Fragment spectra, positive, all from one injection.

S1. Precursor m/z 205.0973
#1 60.081 | 13
#2 85.029 | 97
#3 118.065 | 30 [C8H8N+ loss of C3H5NO2]
#4 132.081 | 10 [C9H10N+ loss of C2H3NO2]
#5 144.081 | 17 [C10H10N+ loss of CH3NO2]
#6 146.060 | 85 [C9H8NO+ loss of C2H5NO]
#7 147.063 | 8
#8 159.092 | 10 [C10H11N2+ loss of CH2O2]
#9 188.071 | 100 [C11H10NO2+ loss of NH3]
#10 189.074 | 13
What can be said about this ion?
Tentative: Tryptophan (C11H12N2O2, [M+H]+), NC(Cc1c[nH]c2ccccc12)C(=O)O, or a close isomer. Could also be O=C(O)CNCc1c[nH]c2ccccc12. tR 0.8 min.

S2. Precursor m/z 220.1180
#1 90.055 | 100 [C3H8NO2+]
#2 98.024 | 14 [C4H4NO2+]
#3 116.034 | 14 [C4H6NO3+]
#4 124.076 | 15 [C7H10NO+ loss of C2H8O4]
#5 136.931 | 22
#6 154.942 | 21
#7 184.097 | 19 [C9H14NO3+ loss of 2 H2O]
#8 197.952 | 13
#9 202.107 | 32 [C9H16NO4+ loss of H2O]
#10 220.118 | 50 [C9H18NO5+ (precursor)]
Best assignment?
[M+H]+ of C9H17NO5. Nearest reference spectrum pantothenic acid, CC(C)(CO)C(O)C(=O)NCCC(=O)O; the fit is partial, so an isomer is as likely. (Organic oxygen compounds > Organooxygen compounds). tR 0.8 min.

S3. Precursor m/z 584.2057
#1 77.006 | 14 [C2H5OS+]
#2 104.107 | 16 [C5H14NO+]
#3 118.032 | 29 [C4H8NOS+]
#4 147.059 | 56 [C5H11N2OS+]
#5 149.074 | 27 [C5H13N2OS+]
#6 177.033 | 26 [C5H9N2O3S+]
#7 185.038 | 16
#8 231.043 | 33
#9 325.099 | 100
#10 454.142 | 29
Which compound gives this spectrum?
Likely formula C21H37N5O10S2 ([M+H]+, ion C21H38N5O10S2+). tR 0.9 min.
Candidates for C21H37N5O10S2 [M+H]+, with the chance of each: CC(C)(CO)C(O)C(=O)NCCC(=O)NCCSSCC(NC(=O)CCC(N)C(=O)O)C(=O)NCC(=O)O (in silico): 23%; something else: 77%

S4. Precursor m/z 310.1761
#1 60.056 | 20
#2 83.061 | 10 [C4H7N2+]
#3 95.061 | 14 [C5H7N2+]
#4 110.072 | 46 [C5H8N3+]
#5 137.046 | 15
#6 156.077 | 8 [C6H10N3O2+]
#7 219.149 | 16 [C13H19N2O+ loss of C2H5NO3]
#8 246.160 | 15 [C14H20N3O+ loss of CH2O2 + H2O]
#9 264.170 | 30 [C14H22N3O2+ loss of CH2O2]
#10 310.176 | 100 [C15H24N3O4+ (precursor)]
What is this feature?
Best ion formula, uncertain: C15H24N3O4+. tR 1.0 min.

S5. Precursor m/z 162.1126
#1 57.034 | 2 [C3H5O+]
#2 60.081 | 28 [C3H10N+]
#3 85.029 | 13 [C4H5O2+ loss of C3H11NO]
#4 101.060 | 1
#5 102.092 | 11 [C5H12NO+ loss of C2H4O2]
#6 103.039 | 37 [C4H7O3+ loss of C3H9N]
#7 104.043 | 1
#8 139.982 | 1
#9 160.133 | 1
#10 162.112 | 100 [C7H16NO3+ (precursor)]
Annotation?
Composition C7H16NO3+; not identified further. tR 1.0 min.

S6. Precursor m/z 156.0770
#1 67.055 | 14 [C5H7+ loss of CH3N3O2]
#2 72.938 | 31
#3 81.034 | 12 [C5H5O+ loss of CH5N3O]
#4 83.061 | 8 [C4H7N2+ loss of C2H3NO2]
#5 97.065 | 9
#6 106.992 | 11
#7 110.071 | 100 [C5H8N3+ histidine immonium]
#8 113.964 | 37
#9 114.066 | 10 [C4H8N3O+ loss of C2H2O]
#10 156.077 | 18 [C6H10N3O2+ (precursor)]
Best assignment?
Best structure, with high confidence: histidine, NC(Cc1c[nH]cn1)C(=O)O (C6H9N3O2, [M+H]+). Class: Carboxylic acids and derivatives. tR 1.0 min.
Candidates for C6H9N3O2 [M+H]+, with the chance of each: histidine, NC(Cc1c[nH]cn1)C(=O)O: 91%; something else: 9%

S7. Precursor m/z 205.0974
#1 60.081 | 11
#2 85.029 | 79
#3 112.112 | 8
#4 118.065 | 30 [C8H8N+ loss of C3H5NO2]
#5 132.081 | 9 [C9H10N+ loss of C2H3NO2]
#6 144.081 | 17 [C10H10N+ loss of CH3NO2]
#7 146.060 | 84 [C9H8NO+ loss of C2H5NO]
#8 159.092 | 10 [C10H11N2+ loss of CH2O2]
#9 188.071 | 100 [C11H10NO2+ loss of NH3]
#10 189.074 | 12
Which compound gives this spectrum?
Formula C11H12N2O2, ion [M+H]+. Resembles Tryptophan ([nH]1cc(CC(N)C(=O)O)c2ccccc12) but not peak for peak; possibly an isomer. Could also be O=C(O)CNCc1c[nH]c2ccccc12. Belongs to Organoheterocyclic compounds > Indoles and derivatives. tR 1.0 min.

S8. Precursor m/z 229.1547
#1 58.066 | 5 [C3H8N+]
#2 60.081 | 6 [C3H10N+]
#3 70.066 | 31 [C4H8N+]
#4 86.097 | 4 [C5H12N+]
#5 114.055 | 3 [C5H8NO2+]
#6 116.071 | 5 [C5H10NO2+]
#7 142.086 | 27 [C7H12NO2+ loss of C4H9NO]
#8 150.102 | 4
#9 196.108 | 7
#10 229.154 | 100 [C11H21N2O3+ (precursor)]
Which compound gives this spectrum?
Composition C11H21N2O3+; not identified further. tR 1.0 min.
Candidates for C11H20N2O3 [M]+, with the chance of each: Tmap, CC(C(=O)N1CCCC1C(=O)[O-])[N+](C)(C)C: 30%; something else: 70%

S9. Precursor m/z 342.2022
#1 70.066 | 19 [C4H8N+]
#2 83.061 | 13 [C4H7N2+]
#3 95.061 | 16 [C5H7N2+]
#4 110.072 | 90 [C5H8N3+]
#5 137.046 | 17 [C4H9O5+]
#6 156.077 | 13 [C6H10N3O2+]
#7 219.149 | 26 [C13H19N2O+]
#8 246.159 | 14
#9 310.175 | 21 [C15H24N3O4+ loss of CH4O]
#10 342.202 | 100 [C16H28N3O5+ (precursor)]
Annotation?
Ion C16H28N3O5+; neutral C16H27N3O5, RDBE 5; structure open. tR 1.0 min.

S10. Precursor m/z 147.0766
#1 56.050 | 3 [C3H6N+ loss of C2H5NO3]
#2 72.081 | 2
#3 84.045 | 100 [C4H6NO+ loss of CH5NO2]
#4 84.081 | 15
#5 85.048 | 5
#6 87.045 | 3
#7 101.071 | 3 [C4H9N2O+ loss of CH2O2]
#8 102.055 | 12 [C4H8NO2+ loss of CH3NO]
#9 130.050 | 43 [C5H8NO3+ loss of NH3]
#10 130.086 | 3
Annotation?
Glutamine, C5H10N2O3, [M+H]+, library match (level 2). SMILES N=C(O)CCC(N)C(=O)O No standard was run, so an isomer is possible. Class: Carboxylic acids and derivatives. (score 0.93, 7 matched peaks). tR 1.0 min.

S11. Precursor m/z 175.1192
#1 60.056 | 45
#2 70.066 | 100 [C4H8N+]
#3 72.081 | 5 [C4H10N+]
#4 113.071 | 9
#5 116.071 | 36 [C5H10NO2+ loss of CH5N3]
#6 118.086 | 67
#7 130.098 | 15 [C5H12N3O+ loss of CH3NO]
#8 158.093 | 10 [C6H12N3O2+ loss of NH3]
#9 159.077 | 11
#10 175.119 | 50 [C6H15N4O2+ (precursor)]
Which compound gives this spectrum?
Level 3: C6H14N4O2 | [M+H]+ | Arginine or isomer | N=C(N)NCCCC(N)C(=O)O. Belongs to Organic acids and derivatives / Carboxylic acids and derivatives. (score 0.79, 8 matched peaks). tR 1.0 min.

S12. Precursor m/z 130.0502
#1 84.045 | 46 [C4H6NO+ loss of CH2O2]
#2 84.081 | 5
#3 85.029 | 2
#4 85.048 | 2
#5 86.097 | 20
#6 87.056 | 4
#7 90.055 | 100
#8 114.066 | 3
#9 115.050 | 2
#10 130.050 | 10 [C5H8NO3+ (precursor)]
What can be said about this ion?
Composition C5H8NO3+; not identified further. tR 1.0 min.
Candidates, with the chance of each: Pyroglutamic acid, O=C1CCC(C(=O)O)N1 as [M+H]+: 30%; glutamic acid, NC(CCC(=O)O)C(=O)O as [M+H-H2O]+: 4%; something else: 66%

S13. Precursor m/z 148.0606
#1 56.050 | 4 [C3H6N+ loss of C2H4O4]
#2 84.045 | 100 [C4H6NO+ loss of CH2O2 + H2O]
#3 84.081 | 14
#4 85.048 | 6
#5 101.071 | 3
#6 102.055 | 12 [C4H8NO2+ loss of CH2O2]
#7 130.050 | 38 [C5H8NO3+ loss of H2O]
#8 130.086 | 4
#9 131.054 | 3
#10 148.060 | 2 [C5H10NO4+ (precursor)]
Identity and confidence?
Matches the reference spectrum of glutamic acid. Formula C5H9NO4, ion [M+H]+, structure NC(CCC(=O)O)C(=O)O. Isomers are not excluded. Class: Carboxylic acids and derivatives. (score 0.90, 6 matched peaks). tR 1.1 min.

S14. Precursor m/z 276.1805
#1 60.082 | 10 [C3H10N+]
#2 69.071 | 10 [C5H9+]
#3 84.081 | 5 [C5H10N+]
#4 85.029 | 100 [C4H5O2+]
#5 97.065 | 4
#6 103.039 | 4 [C4H7O3+]
#7 113.000 | 7
#8 145.049 | 4 [C6H9O4+]
#9 217.107 | 5 [C10H17O5+ loss of C3H9N]
#10 276.180 | 62 [C13H26NO5+ (precursor)]
What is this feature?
Level 3: CAR 6:0;O | C13H25NO5 | [M+H]+. The places of the oxygens and of any double bond are not determined. tR 1.1 min.

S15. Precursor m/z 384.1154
#1 86.097 | 13 [C5H12N+]
#2 104.107 | 22
#3 110.072 | 13 [C5H8N3+]
#4 132.077 | 21 [C4H10N3O2+]
#5 136.062 | 20 [C5H6N5+ protonated adenine]
#6 162.077 | 35
#7 184.074 | 20
#8 192.051 | 15
#9 252.073 | 100
#10 384.114 | 28 [C14H18N5O8+ (precursor)]
What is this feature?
Best structure, with high confidence: S-N6-succinyladenosine, O=C(O)CC(Nc1ncnc2c1ncn2C1OC(CO)C(O)C1O)C(=O)O (C14H17N5O8, [M+H]+). tR 1.1 min.
Candidates for C14H17N5O8 [M+H]+, with the chance of each: S-N6-succinyladenosine, O=C(O)CC(Nc1ncnc2c1ncn2C1OC(CO)C(O)C1O)C(=O)O: 92%; something else: 8%

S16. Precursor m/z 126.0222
#1 55.019 | 3
#2 57.046 | 1
#3 71.050 | 3
#4 81.053 | 2
#5 82.066 | 4
#6 84.960 | 22
#7 108.012 | 53 [C2H6NO2S+ loss of H2O]
#8 108.996 | 3 [C2H5O3S+ loss of NH3]
#9 124.059 | 11
#10 126.022 | 100 [C2H8NO3S+ (precursor)]
Annotation?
Best structure, with high confidence: Taurine, NCCS(=O)(=O)O (C2H7NO3S, [M+H]+). Class: Organic sulfonic acids and derivatives. tR 1.1 min.
Candidates for C2H7NO3S [M+H]+, with the chance of each: Taurine, NCCS(=O)(=O)O: 93%; something else: 7%

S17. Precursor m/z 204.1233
#1 60.081 | 14 [C3H10N+]
#2 85.029 | 100 [C4H5O2+]
#3 112.112 | 21 [C7H14N+ loss of C2H4O4]
#4 118.065 | 16 [C8H8N+ loss of CH10O4]
#5 129.139 | 15
#6 144.081 | 10
#7 145.049 | 10 [C6H9O4+ loss of C3H9N]
#8 146.060 | 43
#9 188.071 | 55
#10 204.123 | 32 [C9H18NO4+ (precursor)]
Identity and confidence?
Composition C9H18NO4+; not identified further. tR 1.1 min.

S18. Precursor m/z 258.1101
#1 60.081 | 8 [C3H10N+]
#2 84.081 | 11 [C5H10N+]
#3 86.097 | 31 [C5H12N+]
#4 104.107 | 100 [C5H14NO+]
#5 125.000 | 21 [C2H6O4P+]
#6 132.102 | 8 [C6H14NO2+]
#7 134.045 | 11
#8 240.053 | 22
#9 256.263 | 12
#10 258.110 | 29 [C8H21NO6P+ (precursor)]
Annotation?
Composition C8H21NO6P+; not identified further. Class: Glycerophospholipids. tR 1.1 min.

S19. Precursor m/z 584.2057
#1 118.032 | 26 [C4H8NOS+]
#2 147.059 | 75 [C5H11N2OS+]
#3 149.074 | 29 [C5H13N2OS+]
#4 169.986 | 12
#5 177.033 | 31 [C5H9N2O3S+]
#6 185.038 | 11 [C7H9N2O2S+]
#7 185.960 | 12
#8 231.043 | 43
#9 325.099 | 100
#10 454.142 | 29
Annotation?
Likely formula C21H37N5O10S2 ([M+H]+, ion C21H38N5O10S2+). tR 1.1 min.
Candidates for C21H37N5O10S2 [M+H]+, with the chance of each: CC(C)(CO)C(O)C(=O)NCCC(=O)NCCSSCC(NC(=O)CCC(N)C(=O)O)C(=O)NCC(=O)O (in silico): 23%; something else: 77%

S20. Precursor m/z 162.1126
#1 57.034 | 2 [C3H5O+]
#2 60.081 | 26 [C3H10N+ protonated trimethylamine]
#3 61.085 | 1
#4 84.960 | 1
#5 85.029 | 15 [C4H5O2+ acylcarnitine marker]
#6 102.092 | 10 [C5H12NO+ loss of C2H4O2]
#7 103.039 | 36 [C4H7O3+ loss of C3H9N]
#8 104.043 | 1
#9 139.982 | 1
#10 162.112 | 100 [C7H16NO3+ (precursor)]
Best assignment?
[M+H]+ of Carnitine (C7H15NO3); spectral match. C[N+](C)(C)CC(O)CC(=O)[O-]. Belongs to Organic nitrogen compounds > Organonitrogen compounds. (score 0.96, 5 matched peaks). tR 1.1 min.

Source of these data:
Source: Mus musculus
Mass spectrometer: Q Exactive
Method: C8 column, positive mode, Q Exactive
Latitude and longitude as deposited: 35.19 N, 97.44 W
Extract: methanol-water (1:1)
Material: heart slices
Title: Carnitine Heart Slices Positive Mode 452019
